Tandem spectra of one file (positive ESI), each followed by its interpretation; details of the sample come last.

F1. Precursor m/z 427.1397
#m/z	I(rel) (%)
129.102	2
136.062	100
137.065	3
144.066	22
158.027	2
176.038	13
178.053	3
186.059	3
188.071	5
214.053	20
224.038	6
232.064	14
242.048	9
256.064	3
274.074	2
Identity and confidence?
Ion C16H23N6O6S+, likely [M+H]+ of C16H22N6O6S; structure open. Class: 5'-deoxyribonucleosides. Confidence 0.98. It comes off at 0.9 min.
Possible structures for C16H22N6O6S [M+H]+ (probability): 0.09 COC(=O)C(CSCC1OC(n2cnc3c(N)ncnc32)C(O)C1O)NC(C)=O (in silico); 0.04 CC(=O)NC(CCSCC1OC(n2cnc3c(N)ncnc32)C(O)C1O)C(=O)O (in silico); 0.87 none of these
Peaks: 136.062: C5H6N5+; 144.066: C6H10NO3+; 176.038: C6H10NO3S+; 188.071: C11H10NO2+; 214.053: C9H12NO3S+; 224.038: C10H10NO3S+; 242.048: C10H12NO4S+

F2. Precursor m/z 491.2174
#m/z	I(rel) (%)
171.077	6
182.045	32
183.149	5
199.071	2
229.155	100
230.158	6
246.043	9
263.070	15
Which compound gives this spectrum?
Composition C20H35N4O8S+; not identified further. Class: Polypeptides. Confidence 0.98. It comes off at 1.5 min.
Peaks: 171.077: C7H11N2O3+; 182.045: C8H8NO4+; 183.149: C10H19N2O+; 229.155: C11H21N2O3+; 246.043: C9H12NO5S+

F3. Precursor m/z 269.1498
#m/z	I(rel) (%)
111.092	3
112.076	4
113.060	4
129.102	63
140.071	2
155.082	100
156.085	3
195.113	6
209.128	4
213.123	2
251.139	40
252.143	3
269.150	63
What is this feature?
Ion formula probably C13H21N2O4+. Confidence 0.64. It comes off at 1.5 min.
Peaks: 129.102: C6H13N2O+; 155.082: C7H11N2O2+; 195.113: C10H15N2O2+ (C3H6O2 lost); 209.128: C11H17N2O2+ (C2H4O2 lost); 251.139: C13H19N2O3+ (H2O lost); 269.150: precursor

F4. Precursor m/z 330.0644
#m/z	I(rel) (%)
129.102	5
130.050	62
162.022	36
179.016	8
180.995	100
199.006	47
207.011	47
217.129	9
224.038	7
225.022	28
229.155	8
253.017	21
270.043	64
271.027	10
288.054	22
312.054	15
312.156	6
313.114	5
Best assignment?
Ion C13H16NO7S+, likely [M+H]+ of C13H15NO7S; structure open. Class: Carboxylic acids and derivatives. Confidence 1.00. It comes off at 1.5 min.
Peaks: 130.050: C5H8NO3+; 162.022: C5H8NO3S+; 179.016: C9H7O2S+; 180.995: C8H5O3S+; 199.006: C8H7O4S+; 207.011: C10H7O3S+; 224.038: C10H10NO3S+; 225.022: C10H9O4S+; 253.017: C11H9O5S+ (C2H7NO2 lost); 270.043: C11H12NO5S+ (C2H4O2 lost); 271.027: C11H11O6S+ (C2H5NO lost); 288.054: C11H14NO6S+ (C2H2O lost); 312.054: C13H14NO6S+ (H2O lost)

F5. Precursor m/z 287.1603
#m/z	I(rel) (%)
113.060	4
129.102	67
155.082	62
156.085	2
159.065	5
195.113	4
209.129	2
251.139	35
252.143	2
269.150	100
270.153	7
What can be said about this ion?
Ion C13H23N2O5+, likely [M+H]+ of C13H22N2O5; structure open. Class: Carboxylic acids and derivatives. Confidence 0.82. It comes off at 1.6 min.
Peaks: 129.102: C6H13N2O+; 155.082: C7H11N2O2+; 159.065: C7H11O4+; 251.139: C13H19N2O3+ (2 H2O lost); 269.150: C13H21N2O4+ (H2O lost)

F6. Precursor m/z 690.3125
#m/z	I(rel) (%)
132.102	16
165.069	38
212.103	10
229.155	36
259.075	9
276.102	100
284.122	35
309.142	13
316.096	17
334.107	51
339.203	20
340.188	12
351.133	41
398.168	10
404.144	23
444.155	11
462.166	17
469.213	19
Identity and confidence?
No confident match or formula. It comes off at 1.6 min.

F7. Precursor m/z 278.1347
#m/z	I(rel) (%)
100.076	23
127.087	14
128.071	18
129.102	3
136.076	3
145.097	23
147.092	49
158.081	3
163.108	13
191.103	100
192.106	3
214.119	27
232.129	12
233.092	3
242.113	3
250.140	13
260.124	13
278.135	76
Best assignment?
Ion formula probably C10H20N3O6+. Class: Carboxylic acids and derivatives. Confidence 0.90. It comes off at 1.7 min.
Peaks: 100.076: C5H10NO+; 127.087: C6H11N2O+; 128.071: C6H10NO2+; 145.097: C6H13N2O2+; 147.092: C9H11N2+; 163.108: C6H15N2O3+; 191.103: C7H15N2O4+ (C3H5NO2 lost); 214.119: C9H16N3O3+ (CH2O2 + H2O lost); 232.129: C9H18N3O4+ (CH2O2 lost); 250.140: C9H20N3O5+ (CO lost); 260.124: C10H18N3O5+ (H2O lost); 278.135: precursor

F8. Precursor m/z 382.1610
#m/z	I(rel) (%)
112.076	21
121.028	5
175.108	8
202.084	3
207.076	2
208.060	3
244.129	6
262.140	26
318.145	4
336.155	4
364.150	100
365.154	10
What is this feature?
Ion C17H24N3O7+, likely [M+H]+ of C17H23N3O7; structure open. Class: Carboxylic acids and derivatives. Confidence 0.96. It comes off at 1.7 min.
Peaks: 112.076: C6H10NO+; 121.028: C7H5O2+; 175.108: C7H15N2O3+; 244.129: C10H18N3O4+; 262.140: C10H20N3O5+; 336.155: C16H22N3O5+ (CH2O2 lost); 364.150: C17H22N3O6+ (H2O lost)

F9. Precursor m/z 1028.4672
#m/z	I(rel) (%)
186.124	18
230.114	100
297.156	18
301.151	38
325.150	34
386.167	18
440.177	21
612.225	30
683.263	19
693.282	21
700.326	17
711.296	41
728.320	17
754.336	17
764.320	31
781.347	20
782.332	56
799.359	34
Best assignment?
No annotation. It comes off at 1.7 min.

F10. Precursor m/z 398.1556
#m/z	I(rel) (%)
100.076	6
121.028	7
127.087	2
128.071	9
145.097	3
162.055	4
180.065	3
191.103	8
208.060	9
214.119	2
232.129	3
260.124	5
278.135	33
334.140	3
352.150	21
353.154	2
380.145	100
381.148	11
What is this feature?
Ion C17H24N3O8+, likely [M+H]+ of C17H23N3O8; structure open. Class: Carboxylic acids and derivatives. Confidence 0.94. It comes off at 1.7 min.
Peaks: 100.076: C5H10NO+; 121.028: C7H5O2+; 128.071: C6H10NO2+; 191.103: C7H15N2O4+; 208.060: C10H10NO4+; 260.124: C10H18N3O5+; 278.135: C10H20N3O6+; 352.150: C16H22N3O6+ (CH2O2 lost); 380.145: C17H22N3O7+ (H2O lost)

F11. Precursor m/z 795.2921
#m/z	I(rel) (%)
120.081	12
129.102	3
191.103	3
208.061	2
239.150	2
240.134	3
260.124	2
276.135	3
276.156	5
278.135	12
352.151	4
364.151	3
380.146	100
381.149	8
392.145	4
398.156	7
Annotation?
Unknown. It comes off at 1.7 min.

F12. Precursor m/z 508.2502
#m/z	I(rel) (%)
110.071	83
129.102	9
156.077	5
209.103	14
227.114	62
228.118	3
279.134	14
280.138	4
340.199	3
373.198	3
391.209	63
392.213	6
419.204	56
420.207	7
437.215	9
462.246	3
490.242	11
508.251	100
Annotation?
Ion C22H34N7O7+, likely [M+H]+ of C22H33N7O7; structure open. Class: Polypeptides. Confidence 0.94. It comes off at 1.7 min.
Peaks: 110.071: C5H8N3+; 129.102: C6H13N2O+; 156.077: C6H10N3O2+; 209.103: C9H13N4O2+; 227.114: C9H15N4O3+; 391.209: C18H27N6O4+; 419.204: C19H27N6O5+ (C3H7NO2 lost); 437.215: C19H29N6O6+ (C3H5NO lost); 462.246: C21H32N7O5+ (CH2O2 lost); 490.242: C22H32N7O6+ (H2O lost); 508.251: precursor

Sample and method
Organism or sample type: Streptomyces sp.
MS platform: Q Exactive
Preparation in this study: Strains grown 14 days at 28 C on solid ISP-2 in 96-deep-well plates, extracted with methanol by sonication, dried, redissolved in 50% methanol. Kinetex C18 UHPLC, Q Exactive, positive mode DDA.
Medium: ISP-2 agar
Extract: methanol
Method: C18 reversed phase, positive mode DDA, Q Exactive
Time: 14 days
Material: culture extract
Project: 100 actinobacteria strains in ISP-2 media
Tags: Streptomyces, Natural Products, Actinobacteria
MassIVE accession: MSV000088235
